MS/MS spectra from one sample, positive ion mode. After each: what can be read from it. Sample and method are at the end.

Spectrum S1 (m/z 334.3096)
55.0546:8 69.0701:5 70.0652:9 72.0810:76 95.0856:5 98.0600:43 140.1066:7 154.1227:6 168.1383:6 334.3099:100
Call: Ion formula C22H40NO+; adduct and structure open. Class: Pyrrolidines. tR 8.3 min.

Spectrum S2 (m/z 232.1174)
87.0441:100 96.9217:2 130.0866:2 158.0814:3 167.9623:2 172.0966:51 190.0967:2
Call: C10H18NO5+; most likely C10H17NO5 as [M+H]+. No structure assigned. Class: Carboxylic acids and derivatives. tR 8.6 min.
Possible structures for C10H17NO5 [M+H]+ (probability): 2-[acetyl(2-acetyloxyethyl)amino]ethyl acetate, CC(=O)OCCN(CCOC(C)=O)C(C)=O (0.42) | something else (0.58)

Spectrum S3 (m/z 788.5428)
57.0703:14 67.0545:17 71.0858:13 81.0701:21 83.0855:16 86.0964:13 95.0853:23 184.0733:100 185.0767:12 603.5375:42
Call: PS 36:2, C42H78NO10P, [M+H]+; phosphatidylserine by its class-specific fragments. tR 8.3 min.

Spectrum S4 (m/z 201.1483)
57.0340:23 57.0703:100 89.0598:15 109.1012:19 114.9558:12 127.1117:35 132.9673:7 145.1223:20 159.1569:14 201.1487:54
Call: Ion formula C11H21O3+; adduct and structure open. tR 8.6 min.

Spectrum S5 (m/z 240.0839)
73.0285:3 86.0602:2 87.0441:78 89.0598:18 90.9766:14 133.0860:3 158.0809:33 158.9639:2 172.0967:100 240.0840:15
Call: Ion formula C9H15NNaO5+; adduct and structure open. Another ion of the same compound would help confirm this. tR 8.5 min.

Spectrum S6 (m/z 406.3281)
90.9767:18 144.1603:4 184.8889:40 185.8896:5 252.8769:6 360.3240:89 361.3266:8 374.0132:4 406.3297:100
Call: C23H45NNaO3+; most likely C23H45NO3 as [M+Na]+. No structure assigned. Another ion of the same compound would help confirm this. tR 8.3 min.

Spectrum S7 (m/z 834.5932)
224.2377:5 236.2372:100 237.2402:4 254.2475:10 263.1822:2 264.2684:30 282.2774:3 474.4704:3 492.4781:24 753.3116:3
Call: C44H84NO13+; most likely C44H83NO13 as [M+H]+. No structure assigned. Class: Sphingolipids. tR 8.6 min.

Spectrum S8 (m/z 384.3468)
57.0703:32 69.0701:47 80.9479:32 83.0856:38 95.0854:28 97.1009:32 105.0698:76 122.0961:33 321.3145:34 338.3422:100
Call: C23H46NO3+; most likely C23H45NO3 as [M+H]+. No structure assigned. tR 8.3 min.
Possible structures for C23H45NO3 [M+H]+ (probability): 23-amino-23-oxotricosanoic acid, NC(=O)CCCCCCCCCCCCCCCCCCCCCC(=O)O (0.23) | something else (0.77)

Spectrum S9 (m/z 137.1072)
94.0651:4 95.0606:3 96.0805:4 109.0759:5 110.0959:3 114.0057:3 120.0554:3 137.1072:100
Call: Ion formula C8H13N2+; adduct and structure open. tR 9.0 min.

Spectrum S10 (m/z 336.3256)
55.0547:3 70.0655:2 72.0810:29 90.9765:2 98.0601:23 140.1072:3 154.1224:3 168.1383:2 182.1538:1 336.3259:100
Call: Ion formula C22H42NO+; adduct and structure open. Class: Pyrrolidines. tR 8.8 min.

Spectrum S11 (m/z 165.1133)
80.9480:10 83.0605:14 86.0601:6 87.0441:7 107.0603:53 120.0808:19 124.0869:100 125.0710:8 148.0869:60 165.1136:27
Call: Ion formula C8H13N4+; adduct and structure open. tR 8.9 min.

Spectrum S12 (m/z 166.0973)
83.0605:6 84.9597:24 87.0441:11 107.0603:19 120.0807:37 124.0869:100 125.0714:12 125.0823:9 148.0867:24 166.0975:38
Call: Ion formula C8H12N3O+; adduct and structure open. tR 8.5 min.

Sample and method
Source given for the study: food metagenome
Acquired on: maXis
Method: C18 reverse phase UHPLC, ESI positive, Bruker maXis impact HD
Material: not entered
Project: GFOP - Food - Beverage - Data set 1
Accession: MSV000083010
